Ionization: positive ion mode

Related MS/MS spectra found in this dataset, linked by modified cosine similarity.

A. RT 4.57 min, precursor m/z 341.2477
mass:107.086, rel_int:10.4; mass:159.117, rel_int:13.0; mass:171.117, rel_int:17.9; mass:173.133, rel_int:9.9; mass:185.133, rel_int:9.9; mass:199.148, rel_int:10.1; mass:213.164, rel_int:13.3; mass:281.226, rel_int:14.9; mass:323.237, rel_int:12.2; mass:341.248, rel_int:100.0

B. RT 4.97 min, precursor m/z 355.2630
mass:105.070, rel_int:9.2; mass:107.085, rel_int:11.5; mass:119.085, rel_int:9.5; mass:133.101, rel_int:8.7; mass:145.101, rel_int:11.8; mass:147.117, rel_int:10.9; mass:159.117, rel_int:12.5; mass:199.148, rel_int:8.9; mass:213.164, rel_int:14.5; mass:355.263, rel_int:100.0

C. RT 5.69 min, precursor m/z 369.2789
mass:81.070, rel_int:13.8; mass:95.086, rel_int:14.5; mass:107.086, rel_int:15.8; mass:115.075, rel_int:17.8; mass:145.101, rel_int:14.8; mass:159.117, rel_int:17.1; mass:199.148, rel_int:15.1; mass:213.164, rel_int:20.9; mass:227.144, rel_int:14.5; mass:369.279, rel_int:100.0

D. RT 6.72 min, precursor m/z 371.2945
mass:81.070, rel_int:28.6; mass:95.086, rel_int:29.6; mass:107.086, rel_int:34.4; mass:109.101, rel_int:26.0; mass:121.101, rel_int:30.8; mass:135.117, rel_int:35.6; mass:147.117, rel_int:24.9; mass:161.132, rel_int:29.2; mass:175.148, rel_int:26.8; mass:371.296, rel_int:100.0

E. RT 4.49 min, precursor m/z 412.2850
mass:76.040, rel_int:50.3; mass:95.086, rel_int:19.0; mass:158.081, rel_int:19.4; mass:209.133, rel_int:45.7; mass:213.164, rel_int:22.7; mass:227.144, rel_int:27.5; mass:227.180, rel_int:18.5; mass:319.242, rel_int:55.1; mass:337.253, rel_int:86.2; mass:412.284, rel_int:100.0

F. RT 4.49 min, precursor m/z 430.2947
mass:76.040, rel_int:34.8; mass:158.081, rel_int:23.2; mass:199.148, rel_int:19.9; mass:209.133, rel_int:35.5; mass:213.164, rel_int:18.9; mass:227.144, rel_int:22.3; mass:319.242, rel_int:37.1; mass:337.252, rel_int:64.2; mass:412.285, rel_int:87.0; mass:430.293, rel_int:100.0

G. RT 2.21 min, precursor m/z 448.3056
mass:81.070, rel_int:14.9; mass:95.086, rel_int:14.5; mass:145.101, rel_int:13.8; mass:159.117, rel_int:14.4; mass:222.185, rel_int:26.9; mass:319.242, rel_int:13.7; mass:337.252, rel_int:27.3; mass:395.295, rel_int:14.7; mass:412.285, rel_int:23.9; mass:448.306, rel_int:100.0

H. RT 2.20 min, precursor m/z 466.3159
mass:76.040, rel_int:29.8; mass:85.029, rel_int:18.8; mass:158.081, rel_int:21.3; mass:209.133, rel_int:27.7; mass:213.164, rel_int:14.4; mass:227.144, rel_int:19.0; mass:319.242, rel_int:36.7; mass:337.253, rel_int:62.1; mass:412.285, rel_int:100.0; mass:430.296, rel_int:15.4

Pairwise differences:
H = F +H4O2 (36.021)
H = G +H2O (18.010)
F = E +H2O (18.010)
E = C +CHNO (43.006)
C = B +CH2 (14.016)
D = C +H2 (2.016)
B = A +CH2 (14.015)

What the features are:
H: glycocholic acid, C26H43NO6, [M+H]+, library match (level 2). SMILES CC(CCC(=O)NCC(=O)O)C1CCC2C3C(O)CC4CC(O)CCC4(C)C3CC(O)C12C
F: The ion is C26H40NO4+. Class: Steroids and steroid derivatives.
G: The ion is C26H42NO5+. Class: Steroids and steroid derivatives.
E: The ion is C26H38NO3+. Class: Steroids and steroid derivatives. Co-elutes with F, which gives this ion as a fragment: possibly formed in the source.
C: The ion is C25H37O2+. Class: Steroids and steroid derivatives.
B: Assigned ions: 213.164 C16H21+, 159.117 C12H15+, 145.101 C11H13+. The ion is C24H35O2+. Class: Steroids and steroid derivatives. Confidence 1.00.
D: The ion is C25H39O2+. Class: Steroids and steroid derivatives.
A: The ion is C23H33O2+. Class: Steroids and steroid derivatives.
